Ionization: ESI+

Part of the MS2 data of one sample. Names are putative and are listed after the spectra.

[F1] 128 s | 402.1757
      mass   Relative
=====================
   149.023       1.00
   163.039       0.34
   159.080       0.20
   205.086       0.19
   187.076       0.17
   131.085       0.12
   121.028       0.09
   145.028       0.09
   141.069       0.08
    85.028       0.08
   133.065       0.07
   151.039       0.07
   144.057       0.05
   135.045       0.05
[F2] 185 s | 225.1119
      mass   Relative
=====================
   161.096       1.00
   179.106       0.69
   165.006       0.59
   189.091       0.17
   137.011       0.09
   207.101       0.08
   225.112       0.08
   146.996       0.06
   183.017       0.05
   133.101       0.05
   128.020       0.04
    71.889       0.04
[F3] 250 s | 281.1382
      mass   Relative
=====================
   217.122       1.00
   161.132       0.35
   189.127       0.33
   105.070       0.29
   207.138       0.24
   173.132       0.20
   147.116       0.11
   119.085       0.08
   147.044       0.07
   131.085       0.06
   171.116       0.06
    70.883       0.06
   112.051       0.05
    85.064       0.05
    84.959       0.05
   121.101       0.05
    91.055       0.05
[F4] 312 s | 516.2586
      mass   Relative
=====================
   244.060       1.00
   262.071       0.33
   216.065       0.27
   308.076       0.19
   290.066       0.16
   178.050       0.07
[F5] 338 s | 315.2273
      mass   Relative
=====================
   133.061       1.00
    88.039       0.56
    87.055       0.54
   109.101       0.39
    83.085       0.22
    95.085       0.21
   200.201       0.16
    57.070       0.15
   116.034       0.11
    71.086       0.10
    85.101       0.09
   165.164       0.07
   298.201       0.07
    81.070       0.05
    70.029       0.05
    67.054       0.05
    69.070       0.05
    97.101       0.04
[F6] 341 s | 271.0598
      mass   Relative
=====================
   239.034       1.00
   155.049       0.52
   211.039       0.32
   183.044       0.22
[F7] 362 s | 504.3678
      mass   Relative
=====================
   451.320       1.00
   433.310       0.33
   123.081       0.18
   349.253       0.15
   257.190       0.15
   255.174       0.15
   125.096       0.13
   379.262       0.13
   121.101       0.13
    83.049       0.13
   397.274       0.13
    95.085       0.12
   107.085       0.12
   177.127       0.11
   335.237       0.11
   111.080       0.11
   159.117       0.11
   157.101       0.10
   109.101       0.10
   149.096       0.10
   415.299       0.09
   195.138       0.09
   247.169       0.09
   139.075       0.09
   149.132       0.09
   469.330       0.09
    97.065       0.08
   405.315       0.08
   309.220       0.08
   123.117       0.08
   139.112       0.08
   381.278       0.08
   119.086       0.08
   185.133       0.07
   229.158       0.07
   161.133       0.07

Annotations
F1 (402.1757): Ion C18H28NO9+, likely [M+NH4]+ of C18H24O9; structure open.
Peak assignments: m/z 85.028 C4H5O2+ | m/z 121.028 C7H5O2+ | m/z 131.085 C10H11+ | m/z 133.065 C9H9O+ | m/z 135.045 C8H7O2+ | m/z 141.069 C11H9+ | m/z 145.028 C9H5O2+ | m/z 149.023 C8H5O3+ | m/z 151.039 C8H7O3+ | m/z 159.080 C11H11O+ | m/z 163.039 C9H7O3+ | m/z 187.076 C12H11O2+ | m/z 205.086 C12H13O3+
F2 (225.1119): Ion C12H17O4+, likely [M+H]+ of C12H16O4; structure open.
Candidates for C12H16O4 [M+H]+, with the chance of each: Senkyunolide-H, CCCC=C1OC(=O)C2=C1CCC(O)C2O: 0.14 | 1,2,3,4,5,6,7,8-octahydronaphthalene-2,3-dicarboxylic acid, O=C(O)C1CC2=C(CCCC2)CC1C(=O)O: 0.07 | 1,2,3,4,5,6,7,8-octahydronaphthalene-2,6-dicarboxylic acid, O=C(O)C1CCC2=C(CCC(C(=O)O)C2)C1: 0.06 | 1,2,3,4,5,6,7,8-octahydronaphthalene-1,4-dicarboxylic acid, O=C(O)C1CCC(C(=O)O)C2=C1CCCC2: 0.04 | O=C(O)C1CC2CCC(C1C(=O)O)C21CC1: 0.03 | not listed: 0.66
Peak assignments: m/z 133.101 C10H13+ loss of C2H4O4 | m/z 161.096 C11H13O+ loss of CH2O2 + H2O | m/z 179.106 C11H15O2+ loss of CH2O2 | m/z 189.091 C12H13O2+ loss of 2 H2O | m/z 207.101 C12H15O3+ loss of H2O | m/z 225.112 precursor
F3 (281.1382): Ion C15H21O5+, likely [M+H]+ of C15H20O5; structure open.
Peak assignments: m/z 91.055 C7H7+ | m/z 105.070 C8H9+ | m/z 119.085 C9H11+ | m/z 121.101 C9H13+ | m/z 131.085 C10H11+ | m/z 147.044 C9H7O2+ | m/z 147.116 C11H15+ | m/z 161.132 C12H17+ | m/z 171.116 C13H15+ | m/z 173.132 C13H17+ | m/z 189.127 C13H17O+ loss of C2H4O4 | m/z 207.138 C13H19O2+ loss of C2H2O3 | m/z 217.122 C14H17O2+ loss of CH2O2 + H2O
F4 (516.2586): Ion C28H38NO8+, likely [M+H]+ of C28H37NO8; structure open. Class: Carboxylic acids and derivatives.
Candidates for C28H37NO8 [M+H]+, with the chance of each: CC1CCC2C(C)(C)C(O)CCC2(C)C12Cc1c(O)cc3c(c1O2)C(=O)N(C(CCC(=O)O)C(=O)O)C3: 0.09 | Spirodihydrobenzofuranlactam IV, CC1CCC2C(C)(C)C(O)CCC2(C)C12Cc1c(cc3c(c1O)CN(C(CCC(=O)O)C(=O)O)C3=O)O2: 0.03 | not listed: 0.88
Peak assignments: m/z 178.050 C9H8NO3+ | m/z 216.065 C12H10NO3+ | m/z 244.060 C13H10NO4+ | m/z 262.071 C13H12NO5+ | m/z 290.066 C14H12NO6+ | m/z 308.076 C14H14NO7+
F5 (315.2273): Ion C16H31N2O4+, likely [M+H]+ of C16H30N2O4; structure open. Class: Carboxylic acids and derivatives.
Peak assignments: m/z 57.070 C4H9+ | m/z 67.054 C5H7+ | m/z 69.070 C5H9+ | m/z 70.029 C3H4NO+ | m/z 71.086 C5H11+ | m/z 81.070 C6H9+ | m/z 83.085 C6H11+ | m/z 85.101 C6H13+ | m/z 87.055 C3H7N2O+ | m/z 88.039 C3H6NO2+ | m/z 95.085 C7H11+ | m/z 97.101 C7H13+ | m/z 109.101 C8H13+ | m/z 116.034 C4H6NO3+ | m/z 133.061 C4H9N2O3+ | m/z 165.164 C12H21+ | m/z 200.201 C12H26NO+ | m/z 298.201 C16H28NO4+ loss of NH3
F6 (271.0598): Ion formula C15H11O5+; adduct and structure open.
Peak assignments: m/z 155.049 C11H7O+ | m/z 183.044 C12H7O2+ loss of C3H4O3 | m/z 211.039 C13H7O3+ loss of C2H4O2
F7 (504.3678): Ion C30H50NO5+, likely [M+NH4]+ of C30H46O5; structure open.
Candidates for C30H46O5 [M+NH4]+, with the chance of each: CC1CC2OC3(OC(C)(C)C2O)C1C1(C)CCC24CC25CCC(=O)C(C)(C)C5CCC4C1(C)C3O: 0.11 | Cimigenol-3-one, CC1CC2OC3(OC2C(C)(C)O)C1C1(C)CCC24CC25CCC(=O)C(C)(C)C5CCC4C1(C)C3O: 0.07 | not listed: 0.82
Peak assignments: m/z 83.049 C5H7O+ | m/z 95.085 C7H11+ | m/z 97.065 C6H9O+ | m/z 107.085 C8H11+ | m/z 109.101 C8H13+ | m/z 111.080 C7H11O+ | m/z 119.086 C9H11+ | m/z 121.101 C9H13+ | m/z 123.081 C8H11O+ | m/z 123.117 C9H15+ | m/z 125.096 C8H13O+ | m/z 139.075 C8H11O2+ | m/z 139.112 C9H15O+ | m/z 149.096 C10H13O+ | m/z 149.132 C11H17+ | m/z 157.101 C12H13+ | m/z 159.117 C12H15+ | m/z 161.133 C12H17+ | m/z 177.127 C12H17O+ | m/z 185.133 C14H17+ | m/z 195.138 C12H19O2+ | m/z 247.169 C16H23O2+ | m/z 255.174 C18H23O+ | m/z 257.190 C18H25O+ | m/z 405.315 C29H41O+ loss of CH9NO4 | m/z 415.299 C30H39O+ loss of H11NO4 | m/z 433.310 C30H41O2+ loss of H9NO3 | m/z 451.320 C30H43O3+ loss of 2 H2O + NH3 | m/z 469.330 C30H45O4+ loss of H2O + NH3
